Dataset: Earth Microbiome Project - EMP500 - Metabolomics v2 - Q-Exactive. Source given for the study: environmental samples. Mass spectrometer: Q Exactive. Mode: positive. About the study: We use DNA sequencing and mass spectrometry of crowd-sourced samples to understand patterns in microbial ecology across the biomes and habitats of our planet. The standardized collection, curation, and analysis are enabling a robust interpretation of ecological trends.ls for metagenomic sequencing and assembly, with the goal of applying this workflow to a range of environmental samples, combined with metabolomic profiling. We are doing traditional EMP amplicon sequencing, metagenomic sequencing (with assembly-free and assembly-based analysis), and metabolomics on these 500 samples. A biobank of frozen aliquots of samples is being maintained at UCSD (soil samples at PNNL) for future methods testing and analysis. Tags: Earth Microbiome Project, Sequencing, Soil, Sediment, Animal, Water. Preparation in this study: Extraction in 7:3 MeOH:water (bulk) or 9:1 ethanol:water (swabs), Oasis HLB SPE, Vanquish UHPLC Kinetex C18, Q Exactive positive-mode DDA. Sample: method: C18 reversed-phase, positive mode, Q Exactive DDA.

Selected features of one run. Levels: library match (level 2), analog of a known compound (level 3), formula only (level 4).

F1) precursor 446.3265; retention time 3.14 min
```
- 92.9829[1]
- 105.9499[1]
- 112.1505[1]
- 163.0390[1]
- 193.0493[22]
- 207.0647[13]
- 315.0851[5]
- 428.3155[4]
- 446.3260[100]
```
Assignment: Tentative composition C27H44NO4+. Confidence 0.61.
Annotated peaks: 163.0390 = C9H7O3+; 193.0493 = C10H9O4+; 207.0647 = C11H11O4+; 428.3155 = C27H42NO3+ loss of H2O; 446.3260 = C27H44NO4+ precursor

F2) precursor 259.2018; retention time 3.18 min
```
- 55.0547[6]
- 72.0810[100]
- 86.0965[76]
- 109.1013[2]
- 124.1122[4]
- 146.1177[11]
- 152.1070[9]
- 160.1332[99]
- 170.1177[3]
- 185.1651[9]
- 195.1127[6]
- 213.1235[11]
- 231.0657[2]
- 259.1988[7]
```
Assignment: Ion C13H27N2O3+, likely [M+H]+ of C13H26N2O3; structure open. Likely class: Carboxylic acids and derivatives. Confidence 0.99.
Annotated peaks: 55.0547 = C4H7+; 72.0810 = C4H10N+; 86.0965 = C5H12N+; 146.1177 = C7H16NO2+; 160.1332 = C8H18NO2+ loss of C5H9NO; 185.1651 = C10H21N2O+ loss of C3H6O2; 259.1988 = C13H27N2O3+ precursor
Possible structures for C13H26N2O3 [M+H]+ (probability): 13% CCOC(=O)C(NC(=O)C(N)C(C)C)C(C)CC (in silico); 87% none of these

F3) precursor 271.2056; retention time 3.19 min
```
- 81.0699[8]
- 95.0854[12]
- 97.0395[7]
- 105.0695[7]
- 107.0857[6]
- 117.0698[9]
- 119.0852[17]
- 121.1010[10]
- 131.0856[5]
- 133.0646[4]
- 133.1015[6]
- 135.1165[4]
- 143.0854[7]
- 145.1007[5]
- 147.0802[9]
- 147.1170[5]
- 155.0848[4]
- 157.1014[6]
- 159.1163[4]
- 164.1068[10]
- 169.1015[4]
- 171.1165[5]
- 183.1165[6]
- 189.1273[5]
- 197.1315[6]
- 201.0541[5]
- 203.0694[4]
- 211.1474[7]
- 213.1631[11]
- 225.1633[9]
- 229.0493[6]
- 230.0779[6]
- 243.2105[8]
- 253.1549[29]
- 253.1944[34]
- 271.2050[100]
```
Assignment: Ion formula C19H27O+; adduct and structure open. Confidence 1.00.
Annotated peaks: 81.0699 = C6H9+; 95.0854 = C7H11+; 105.0695 = C8H9+; 107.0857 = C8H11+; 117.0698 = C9H9+; 119.0852 = C9H11+; 131.0856 = C10H11+; 133.0646 = C9H9O+; 133.1015 = C10H13+; 135.1165 = C10H15+; 143.0854 = C11H11+; 145.1007 = C11H13+; 147.0802 = C10H11O+; 147.1170 = C11H15+; 155.0848 = C12H11+; 157.1014 = C12H13+; 159.1163 = C12H15+; 169.1015 = C13H13+; 171.1165 = C13H15+; 183.1165 = C14H15+ loss of C5H12O; 189.1273 = C13H17O+ loss of C6H10; 197.1315 = C15H17+ loss of C4H10O; 211.1474 = C16H19+ loss of C3H8O; 213.1631 = C16H21+ loss of C3H6O; 225.1633 = C17H21+ loss of C2H6O; 243.2105 = C18H27+ loss of CO; 253.1944 = C19H25+ loss of H2O; 271.2050 = C19H27O+ precursor

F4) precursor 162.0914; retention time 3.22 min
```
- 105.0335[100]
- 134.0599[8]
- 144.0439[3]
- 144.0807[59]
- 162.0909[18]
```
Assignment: Ion formula C10H12NO+; adduct and structure open. Confidence 0.99.
Annotated peaks: 105.0335 = C7H5O+ loss of C3H7N; 134.0599 = C8H8NO+ loss of C2H4; 144.0807 = C10H10N+ loss of H2O; 162.0909 = C10H12NO+ precursor
Possible structures for C10H11NO [M+H]+ (probability): 10% N-cyclopropylbenzamide, O=C(NC1CC1)c1ccccc1; 90% none of these

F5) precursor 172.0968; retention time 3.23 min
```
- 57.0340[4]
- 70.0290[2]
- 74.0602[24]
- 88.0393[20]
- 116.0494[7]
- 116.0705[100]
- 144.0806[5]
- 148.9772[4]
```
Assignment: Ion formula C8H14NO3+; adduct and structure open. Confidence 0.95.
Annotated peaks: 57.0340 = C3H5O+; 74.0602 = C3H8NO+ loss of C5H6O2; 88.0393 = C3H6NO2+ loss of C5H8O; 116.0705 = C5H10NO2+ loss of C3H4O

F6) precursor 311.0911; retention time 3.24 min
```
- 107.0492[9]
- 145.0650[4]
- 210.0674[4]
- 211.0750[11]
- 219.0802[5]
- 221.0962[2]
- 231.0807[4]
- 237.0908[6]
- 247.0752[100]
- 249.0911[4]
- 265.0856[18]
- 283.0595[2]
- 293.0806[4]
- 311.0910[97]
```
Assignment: Ion formula C18H15O5+; adduct and structure open. Confidence 1.00.
Annotated peaks: 107.0492 = C7H7O+; 211.0750 = C14H11O2+; 219.0802 = C16H11O+ loss of C2H4O4; 237.0908 = C16H13O2+ loss of C2H2O3; 247.0752 = C17H11O2+ loss of CH2O2 + H2O; 249.0911 = C17H13O2+ loss of CH2O3; 265.0856 = C17H13O3+ loss of CH2O2; 293.0806 = C18H13O4+ loss of H2O; 311.0910 = C18H15O5+ precursor

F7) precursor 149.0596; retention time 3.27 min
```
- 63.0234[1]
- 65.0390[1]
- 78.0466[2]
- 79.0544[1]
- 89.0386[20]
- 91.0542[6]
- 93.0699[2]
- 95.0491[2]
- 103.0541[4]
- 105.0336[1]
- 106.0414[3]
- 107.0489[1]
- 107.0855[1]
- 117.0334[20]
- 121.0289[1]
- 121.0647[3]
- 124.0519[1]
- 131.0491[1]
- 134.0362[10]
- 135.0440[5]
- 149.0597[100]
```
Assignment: Ion formula C9H9O2+; adduct and structure open. Confidence 1.00.
Annotated peaks: 89.0386 = C7H5+ loss of C2H4O2; 91.0542 = C7H7+ loss of C2H2O2; 93.0699 = C7H9+ loss of C2O2; 95.0491 = C6H7O+ loss of C3H2O; 103.0541 = C8H7+ loss of CH2O2; 106.0414 = C7H6O+•; 107.0489 = C7H7O+ loss of C2H2O; 117.0334 = C8H5O+ loss of CH4O; 121.0289 = C7H5O2+ loss of C2H4; 121.0647 = C8H9O+ loss of CO; 131.0491 = C9H7O+ loss of H2O; 134.0362 = C8H6O2+•; 135.0440 = C8H7O2+ loss of CH2; 149.0597 = C9H9O2+ precursor

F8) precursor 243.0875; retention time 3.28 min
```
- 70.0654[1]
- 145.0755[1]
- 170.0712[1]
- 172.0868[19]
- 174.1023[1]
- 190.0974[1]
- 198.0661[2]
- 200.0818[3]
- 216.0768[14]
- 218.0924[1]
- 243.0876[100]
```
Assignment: C12H10N4O2, seen as [M+H]+. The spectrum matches lumichrome, Cc1cc2nc3[nH]c(=O)[nH]c(=O)c3nc2cc1C (MSI level 2). Compound class: Organoheterocyclic compounds / Pteridines and derivatives.
Annotated peaks: 172.0868 = C10H10N3+ loss of C2HNO2; 198.0661 = C11H8N3O+ loss of CH3NO; 200.0818 = C11H10N3O+ loss of HNCO; 216.0768 = C11H10N3O2+ loss of HCN; 243.0876 = C12H11N4O2+ precursor

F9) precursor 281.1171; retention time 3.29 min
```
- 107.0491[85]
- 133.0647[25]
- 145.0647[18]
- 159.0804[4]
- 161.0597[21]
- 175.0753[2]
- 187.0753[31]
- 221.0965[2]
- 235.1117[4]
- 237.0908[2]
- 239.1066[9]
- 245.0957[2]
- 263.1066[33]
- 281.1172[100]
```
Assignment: Ion formula C18H17O3+; adduct and structure open. Confidence 1.00.
Annotated peaks: 107.0491 = C7H7O+; 133.0647 = C9H9O+; 145.0647 = C10H9O+; 159.0804 = C11H11O+; 161.0597 = C10H9O2+; 187.0753 = C12H11O2+ loss of C6H6O; 235.1117 = C17H15O+ loss of CH2O2; 239.1066 = C16H15O2+ loss of C2H2O; 263.1066 = C18H15O2+ loss of H2O; 281.1172 = C18H17O3+ precursor

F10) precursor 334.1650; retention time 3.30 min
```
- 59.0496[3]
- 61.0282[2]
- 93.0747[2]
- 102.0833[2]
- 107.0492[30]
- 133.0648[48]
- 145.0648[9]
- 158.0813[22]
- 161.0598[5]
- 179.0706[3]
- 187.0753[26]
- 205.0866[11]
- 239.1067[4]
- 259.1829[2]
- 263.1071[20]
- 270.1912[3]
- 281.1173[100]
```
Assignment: Ion formula C18H24NO5+; adduct and structure open. Confidence 1.00.
Annotated peaks: 107.0492 = C7H7O+; 133.0648 = C9H9O+; 145.0648 = C10H9O+; 158.0813 = C7H12NO3+; 161.0598 = C10H9O2+; 187.0753 = C12H11O2+; 205.0866 = C12H13O3+; 263.1071 = C18H15O2+ loss of H9NO3; 281.1173 = C18H17O3+ loss of 2 H2O + NH3

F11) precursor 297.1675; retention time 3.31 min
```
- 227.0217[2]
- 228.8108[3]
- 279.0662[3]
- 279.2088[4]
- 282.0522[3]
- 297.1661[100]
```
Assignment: Not annotated.

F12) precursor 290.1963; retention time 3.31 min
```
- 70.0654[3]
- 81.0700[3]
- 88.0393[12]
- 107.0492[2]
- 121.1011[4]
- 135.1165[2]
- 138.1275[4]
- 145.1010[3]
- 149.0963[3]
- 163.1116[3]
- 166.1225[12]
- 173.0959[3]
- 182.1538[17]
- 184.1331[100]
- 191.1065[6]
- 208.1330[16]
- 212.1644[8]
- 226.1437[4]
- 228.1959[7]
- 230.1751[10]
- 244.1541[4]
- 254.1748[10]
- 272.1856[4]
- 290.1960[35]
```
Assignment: Ion C14H28NO5+, likely [M+H]+ of C14H27NO5; structure open. Confidence 0.99.
Annotated peaks: 88.0393 = C3H6NO2+; 182.1538 = C11H20NO+; 184.1331 = C10H18NO2+; 191.1065 = C12H15O2+ loss of C2H13NO3; 208.1330 = C12H18NO2+ loss of C2H10O3; 212.1644 = C12H22NO2+ loss of C2H6O3; 228.1959 = C13H26NO2+ loss of CH2O3; 230.1751 = C12H24NO3+ loss of C2H4O2; 254.1748 = C14H24NO3+ loss of 2 H2O; 290.1960 = C14H28NO5+ precursor

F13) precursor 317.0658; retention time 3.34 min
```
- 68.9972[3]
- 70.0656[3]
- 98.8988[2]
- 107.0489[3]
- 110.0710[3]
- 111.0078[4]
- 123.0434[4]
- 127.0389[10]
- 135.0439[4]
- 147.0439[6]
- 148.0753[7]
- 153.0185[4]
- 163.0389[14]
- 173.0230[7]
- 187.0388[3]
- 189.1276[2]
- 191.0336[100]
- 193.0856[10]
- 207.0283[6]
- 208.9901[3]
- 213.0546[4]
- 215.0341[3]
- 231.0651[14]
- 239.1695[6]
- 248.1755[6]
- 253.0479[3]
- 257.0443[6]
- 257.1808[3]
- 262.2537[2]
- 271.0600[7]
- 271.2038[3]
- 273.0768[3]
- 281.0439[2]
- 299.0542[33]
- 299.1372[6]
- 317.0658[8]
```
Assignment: Ion formula C16H13O7+; adduct and structure open. Confidence 0.99.
Annotated peaks: 127.0389 = C6H7O3+; 147.0439 = C9H7O2+; 163.0389 = C9H7O3+; 191.0336 = C10H7O4+; 207.0283 = C10H7O5+; 213.0546 = C13H9O3+; 231.0651 = C13H11O4+ loss of C3H2O3; 257.0443 = C14H9O5+ loss of C2H4O2; 271.0600 = C15H11O5+ loss of CH2O2; 299.0542 = C16H11O6+ loss of H2O; 317.0658 = C16H13O7+ precursor

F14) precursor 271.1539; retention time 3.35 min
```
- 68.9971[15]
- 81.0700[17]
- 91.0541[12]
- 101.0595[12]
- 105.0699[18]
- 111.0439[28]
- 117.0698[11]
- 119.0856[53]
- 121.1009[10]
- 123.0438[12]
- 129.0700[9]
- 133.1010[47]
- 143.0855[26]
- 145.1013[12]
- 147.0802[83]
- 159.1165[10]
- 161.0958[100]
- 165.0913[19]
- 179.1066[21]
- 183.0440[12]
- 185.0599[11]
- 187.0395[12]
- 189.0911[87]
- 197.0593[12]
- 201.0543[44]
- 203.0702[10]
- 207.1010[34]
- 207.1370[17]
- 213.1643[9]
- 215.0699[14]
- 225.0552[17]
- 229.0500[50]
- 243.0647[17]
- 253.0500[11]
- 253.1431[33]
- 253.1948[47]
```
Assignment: Ion C14H23O5+, likely [M+H]+ of C14H22O5; structure open. Confidence 0.90.
Annotated peaks: 68.9971 = C3HO2+; 81.0700 = C6H9+; 91.0541 = C7H7+; 101.0595 = C5H9O2+; 105.0699 = C8H9+; 111.0439 = C6H7O2+; 117.0698 = C9H9+; 119.0856 = C9H11+; 123.0438 = C7H7O2+; 129.0700 = C10H9+; 133.1010 = C10H13+; 143.0855 = C11H11+; 145.1013 = C11H13+; 147.0802 = C10H11O+; 159.1165 = C12H15+; 161.0958 = C11H13O+; 165.0913 = C10H13O2+; 179.1066 = C11H15O2+ loss of C3H8O3; 189.0911 = C12H13O2+ loss of C2H10O3; 207.1010 = C12H15O3+ loss of C2H8O2; 207.1370 = C13H19O2+ loss of CH2O2 + H2O; 253.1431 = C14H21O4+ loss of H2O

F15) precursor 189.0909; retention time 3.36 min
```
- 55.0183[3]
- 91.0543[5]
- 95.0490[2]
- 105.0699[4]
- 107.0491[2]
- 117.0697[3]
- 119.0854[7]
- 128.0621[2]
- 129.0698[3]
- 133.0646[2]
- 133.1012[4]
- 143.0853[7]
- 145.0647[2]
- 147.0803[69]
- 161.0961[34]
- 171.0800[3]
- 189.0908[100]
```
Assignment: Ion formula C12H13O2+; adduct and structure open. Confidence 1.00.
Annotated peaks: 55.0183 = C3H3O+; 91.0543 = C7H7+ loss of C5H6O2; 105.0699 = C8H9+ loss of C4H4O2; 117.0697 = C9H9+ loss of C3H4O2; 119.0854 = C9H11+ loss of C3H2O2; 133.1012 = C10H13+ loss of C2O2; 143.0853 = C11H11+ loss of CH2O2; 147.0803 = C10H11O+ loss of C2H2O; 161.0961 = C11H13O+ loss of CO; 171.0800 = C12H11O+ loss of H2O; 189.0908 = C12H13O2+ precursor

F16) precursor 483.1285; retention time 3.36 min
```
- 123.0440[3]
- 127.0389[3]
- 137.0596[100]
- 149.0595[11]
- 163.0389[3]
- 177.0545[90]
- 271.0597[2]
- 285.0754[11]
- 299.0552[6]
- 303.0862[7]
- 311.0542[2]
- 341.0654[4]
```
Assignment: Ion C25H23O10+, likely [M+H]+ of C25H22O10; structure open. Confidence 0.96.
Annotated peaks: 137.0596 = C8H9O2+; 149.0595 = C9H9O2+; 177.0545 = C10H9O3+; 285.0754 = C16H13O5+; 299.0552 = C16H11O6+; 303.0862 = C16H15O6+; 341.0654 = C18H13O7+

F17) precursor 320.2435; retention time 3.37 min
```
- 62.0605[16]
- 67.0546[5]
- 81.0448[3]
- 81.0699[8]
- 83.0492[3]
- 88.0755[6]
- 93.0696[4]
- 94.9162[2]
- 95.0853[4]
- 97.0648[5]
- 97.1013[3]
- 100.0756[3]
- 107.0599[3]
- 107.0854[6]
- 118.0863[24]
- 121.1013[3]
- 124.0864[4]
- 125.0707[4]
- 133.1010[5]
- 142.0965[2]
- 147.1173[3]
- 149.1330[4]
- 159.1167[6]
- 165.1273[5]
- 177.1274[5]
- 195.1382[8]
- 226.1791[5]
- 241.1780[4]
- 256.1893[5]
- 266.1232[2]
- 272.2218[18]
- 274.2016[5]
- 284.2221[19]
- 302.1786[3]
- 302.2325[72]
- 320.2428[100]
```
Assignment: Ion C16H34NO5+, likely [M+H]+ of C16H33NO5; structure open. Confidence 0.87.
Annotated peaks: 62.0605 = C2H8NO+; 67.0546 = C5H7+; 81.0699 = C6H9+; 88.0755 = C4H10NO+; 93.0696 = C7H9+; 95.0853 = C7H11+; 97.0648 = C6H9O+; 100.0756 = C5H10NO+; 107.0854 = C8H11+; 118.0863 = C5H12NO2+; 133.1010 = C10H13+; 149.1330 = C11H17+; 159.1167 = C12H15+; 165.1273 = C11H17O+; 226.1791 = C13H24NO2+ loss of C3H10O3; 272.2218 = C15H30NO3+ loss of CH4O2; 274.2016 = C14H28NO4+ loss of C2H6O; 284.2221 = C16H30NO3+ loss of 2 H2O; 302.2325 = C16H32NO4+ loss of H2O; 320.2428 = C16H34NO5+ precursor

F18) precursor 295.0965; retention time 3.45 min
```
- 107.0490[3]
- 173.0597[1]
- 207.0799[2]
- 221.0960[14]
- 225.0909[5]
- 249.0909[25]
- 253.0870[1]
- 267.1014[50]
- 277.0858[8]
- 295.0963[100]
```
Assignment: Ion formula C18H15O4+; adduct and structure open. Confidence 1.00.
Annotated peaks: 107.0490 = C7H7O+; 207.0799 = C15H11O+ loss of C3H4O3; 221.0960 = C16H13O+ loss of C2H2O3; 225.0909 = C15H13O2+ loss of C3H2O2; 249.0909 = C17H13O2+ loss of CH2O2; 267.1014 = C17H15O3+ loss of CO; 277.0858 = C18H13O3+ loss of H2O; 295.0963 = C18H15O4+ precursor
